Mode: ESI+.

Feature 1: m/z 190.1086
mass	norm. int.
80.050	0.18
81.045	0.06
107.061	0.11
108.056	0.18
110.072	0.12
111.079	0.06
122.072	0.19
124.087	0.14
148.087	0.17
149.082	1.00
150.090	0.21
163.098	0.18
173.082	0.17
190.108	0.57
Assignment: Composition C9H12N5+; not identified further. Estimated probability 0.99. Elutes at 698 s.
Peaks: m/z 190.108 C9H12N5+ (precursor); m/z 173.082 C9H9N4+ loss of NH3; m/z 163.098 C8H11N4+ loss of HCN; m/z 150.090 C7H10N4+•; m/z 149.082 C7H9N4+ loss of C2H3N; m/z 148.087 C8H10N3+ loss of CH2N2; m/z 124.087 C6H10N3+ loss of C3H2N2; m/z 122.072 C6H8N3+ loss of C3H4N2; m/z 110.072 C5H8N3+ loss of C4H4N2; m/z 108.056 C5H6N3+ loss of C4H6N2; m/z 107.061 C6H7N2+ loss of C3H5N3; m/z 81.045 C4H5N2+; m/z 80.050 C5H6N+

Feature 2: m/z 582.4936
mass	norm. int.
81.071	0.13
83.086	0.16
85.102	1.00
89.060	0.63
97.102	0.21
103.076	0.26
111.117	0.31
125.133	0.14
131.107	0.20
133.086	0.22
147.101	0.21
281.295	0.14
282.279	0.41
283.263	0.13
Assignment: Composition C31H68NO8+; not identified further. Class: Organooxygen compounds. Estimated probability 0.98. Elutes at 696 s.
Peaks: m/z 283.263 C18H35O2+; m/z 282.279 C18H36NO+; m/z 147.101 C7H15O3+; m/z 131.107 C7H15O2+; m/z 125.133 C9H17+; m/z 111.117 C8H15+; m/z 103.076 C5H11O2+; m/z 97.102 C7H13+; m/z 85.102 C6H13+; m/z 83.086 C6H11+; m/z 81.071 C6H9+

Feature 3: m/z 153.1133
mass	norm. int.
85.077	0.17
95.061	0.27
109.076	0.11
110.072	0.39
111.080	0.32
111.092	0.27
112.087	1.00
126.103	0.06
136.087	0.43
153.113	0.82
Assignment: Composition C7H13N4+; not identified further. Estimated probability 1.00. Elutes at 698 s.
Peaks: m/z 153.113 C7H13N4+ (precursor); m/z 136.087 C7H10N3+ loss of NH3; m/z 126.103 C6H12N3+ loss of HCN; m/z 112.087 C5H10N3+ loss of C2H3N; m/z 111.092 C6H11N2+ loss of CH2N2; m/z 110.072 C5H8N3+ loss of C2H5N; m/z 109.076 C6H9N2+ loss of CH4N2; m/z 95.061 C5H7N2+ loss of C2H6N2; m/z 85.077 C4H9N2+ loss of C3H4N2

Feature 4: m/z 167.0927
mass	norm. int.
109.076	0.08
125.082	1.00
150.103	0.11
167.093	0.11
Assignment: Likely formula C7H10N4O ([M+H]+, ion C7H11N4O+). Class: Organonitrogen compounds. Estimated probability 0.94. Elutes at 697 s.
Peaks: m/z 167.093 C7H11N4O+ (precursor); m/z 125.082 C5H9N4+ loss of C2H2O; m/z 109.076 C6H9N2+ loss of CH2N2O
Ranked candidates for C7H10N4O [M+H]+: CC(=O)Nc1nc(C)nc(C)n1 (in silico) (0.06); CC(=O)Nc1nnc(C)c(C)n1 (in silico) (0.05); N-[6-(methylamino)pyrimidin-4-yl]acetamide, CNc1cc(NC(C)=O)ncn1 (0.04); not listed (0.85)

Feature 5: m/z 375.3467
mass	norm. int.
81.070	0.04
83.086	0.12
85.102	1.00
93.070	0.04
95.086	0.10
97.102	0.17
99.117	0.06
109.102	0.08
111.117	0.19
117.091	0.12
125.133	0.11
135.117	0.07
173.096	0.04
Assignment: Composition C22H47O4+; not identified further. Estimated probability 0.94. Elutes at 696 s.
Peaks: m/z 135.117 C10H15+; m/z 125.133 C9H17+; m/z 117.091 C6H13O2+; m/z 111.117 C8H15+; m/z 109.102 C8H13+; m/z 99.117 C7H15+; m/z 97.102 C7H13+; m/z 95.086 C7H11+; m/z 93.070 C7H9+; m/z 85.102 C6H13+; m/z 83.086 C6H11+; m/z 81.070 C6H9+

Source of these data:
Source given for the study: environmental samples
Mass spectrometer: Q Exactive
Study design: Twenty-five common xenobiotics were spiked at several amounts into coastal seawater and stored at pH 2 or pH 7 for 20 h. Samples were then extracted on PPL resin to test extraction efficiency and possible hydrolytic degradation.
Time: 20 h
Material: seawater extracted on PPL resin
Treatment: xenobiotic mix spike
Dose: 10 ng
Storage ph: 2
Setting: coastal seawater pier
Project: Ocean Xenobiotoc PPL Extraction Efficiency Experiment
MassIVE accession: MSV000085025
